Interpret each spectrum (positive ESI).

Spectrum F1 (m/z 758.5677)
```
86.0959,131 <C5H12N+>
87.0447,162 <C4H7O2+>
104.9817,119 <C2HO5+>
161.0533,119
184.0735,999 <C5H15NO4P+>
185.0825,123 <C9H13O4+>
199.1028,121
261.1913,113
339.2956,115
504.2297,111
573.4867,193 <C37H65O4+ loss of C5H16NO4P>
591.4835,121
687.5990,144
701.6404,113
```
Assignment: [M+H]+ of PC 34:2, C42H80NO8P (rule-based lipid annotation). Only the total of carbons and double bonds is known. It comes off at 12.8 min.

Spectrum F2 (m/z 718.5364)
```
121.0995,110
123.1191,129
151.1519,61
184.0740,168 <C5H15NO4P+>
239.2374,85 <C16H31O+>
265.2518,113 <C18H33O+>
282.2788,106 <C18H36NO+>
306.2766,94 <C20H36NO+>
364.9440,57
575.5018,191 <C37H67O4+ loss of C2H10NO4P>
576.5071,103 <C33H71NO4P+ loss of C6H6O4>
577.5200,999 <C37H69O4+ loss of C2H8NO4P>
578.5218,312
579.5281,119
```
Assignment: Ion formula C39H77NO8P+; adduct and structure open. Likely class: Glycerophospholipids. Confidence 1.00. It comes off at 8.2 min.

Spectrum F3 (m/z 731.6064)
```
109.1011,179 <C8H13+>
184.0742,999
185.0724,195
186.0895,170 <C5H17NO4P+>
272.1533,133
277.1508,140
289.0368,118
322.3192,120
384.2910,116 <C25H38NO2+>
588.4619,125
589.5191,146
590.5165,129
591.5259,190
592.5388,131 <C34H75NO4P+ loss of C7H9NO2>
```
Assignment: Level 3: SM 36:1;O2 | C41H83N2O6P | [M+H]+. Sum composition; the individual chains are not resolved. It comes off at 7.9 min.

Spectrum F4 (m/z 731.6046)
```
122.1012,57
137.9447,56
184.0737,999 <C5H15NO4P+>
185.0770,107
242.8631,64
393.3022,60
503.3249,67
589.5193,59
589.5910,56 <C40H77O2+ loss of CH7N2O4P>
591.5323,291
634.5677,63
687.4354,86
728.4998,130
729.0188,77
```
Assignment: Fragments are those of a sphingomyelin. Mass fits SM 36:1;O2, C41H83N2O6P, as [M+H]+. Sum composition; the individual chains are not resolved. It comes off at 9.3 min.

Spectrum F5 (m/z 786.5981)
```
109.1053,69
120.9355,49
123.1166,61 <C9H15+>
135.0856,46
184.0746,999
185.0752,187
282.9023,54
304.8195,47
306.8393,45
455.2476,51
560.5203,51
605.5635,167
724.4905,56
782.5585,47
```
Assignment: Ion formula C44H85NO8P+; adduct and structure open. Likely class: Glycerophospholipids. Confidence 0.97. It comes off at 8.4 min.

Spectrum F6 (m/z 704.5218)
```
95.0878,92
97.1125,77
121.1038,63
151.1502,67
184.0739,999 <C5H15NO4P+>
185.0785,68
251.2408,73
561.4919,70 <C36H65O4+ loss of C2H10NO4P>
563.5024,307 <C36H67O4+ loss of C2H8NO4P>
563.5713,77
564.4987,269 <C35H66NO4+ loss of C3H9O4P>
565.5250,90
605.5363,70
606.5477,72 <C38H72NO4+ loss of H3PO4>
```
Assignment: Ion formula C38H75NO8P+; adduct and structure open. Likely class: Glycerophospholipids. Confidence 0.96. It comes off at 9.5 min.

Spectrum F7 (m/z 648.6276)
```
157.1306,147
173.0133,117
219.0331,121
257.9188,139
263.2551,123
264.2678,999 <C18H34N+>
265.2738,154
280.2769,119
282.2792,180 <C18H36NO+>
331.3319,131
380.9704,149
481.2690,160
632.6318,164
646.6232,135
```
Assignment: Head-group and chain ions give ceramide: Cer 18:1;O2/24:1, C42H81NO3, [M+H]+. It comes off at 9.9 min.

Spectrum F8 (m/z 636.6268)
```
99.1228,115
145.9727,113
190.9037,145
250.2536,149 <C17H32N+>
252.2722,167
263.1615,117
264.2684,999 <C18H34N+>
265.2747,175
283.2901,123
283.8290,115
310.3043,145
338.2826,119
482.2551,119
634.6003,117
```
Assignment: ceramide; Cer 18:1;O2/23:0; C41H81NO3; [M+H]+. Double-bond positions are not determined. It comes off at 11.0 min.

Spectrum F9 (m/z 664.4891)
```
190.9254,124
200.9499,167
206.8935,119
216.9256,119
226.9548,162
240.2367,113
285.2376,181
286.9113,117
313.2791,115
338.0993,152
343.8770,115
402.8277,122
523.4698,999 <C33H63O4+ loss of C2H8NO4P>
524.4756,199
```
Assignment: Fragments are those of a phosphatidylethanolamine. Mass fits PE 30:0, C35H70NO8P, as [M+H]+. Only the total of carbons and double bonds is known. It comes off at 13.2 min.

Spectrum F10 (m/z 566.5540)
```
236.2401,74
252.2703,120 <C17H34N+>
264.2684,999 <C18H34N+>
265.2706,182
266.2737,64
281.3009,68
282.2800,397 <C18H36NO+>
283.2798,126
292.2973,118
299.3103,105
309.3273,118
310.3106,322 <C20H40NO+>
311.3144,65
327.3347,58
```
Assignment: Head-group and chain ions give ceramide: Cer 18:1;O2/18:0, C36H71NO3, [M+H]+. Double-bond positions are not determined. It comes off at 11.1 min.

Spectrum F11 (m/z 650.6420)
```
82.0737,70
122.1055,67
184.8820,70
216.9229,84
252.2720,161
264.2675,999 <C18H34N+>
265.2708,211
282.2773,166 <C18H36NO+>
283.2905,92
329.2580,69
617.6115,72
647.4354,107
648.4045,78
648.4243,73
```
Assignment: ceramide; Cer 18:1;O2/24:0; C42H83NO3; [M+H]+. It comes off at 13.0 min.

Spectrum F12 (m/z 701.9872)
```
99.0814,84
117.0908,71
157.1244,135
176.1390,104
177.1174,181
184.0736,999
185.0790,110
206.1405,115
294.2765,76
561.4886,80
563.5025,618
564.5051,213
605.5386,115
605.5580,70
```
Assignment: Not annotated. It comes off at 10.5 min.

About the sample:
MS platform: maXis
Preparation in this study: Isolates cultured in artificial sputum medium in multiwell plates, extracted and analysed by LC-MS/MS on a maXis qTOF.
Sample metadata: run type: pooled QC
Title: CF Strains ASM Media
Accession: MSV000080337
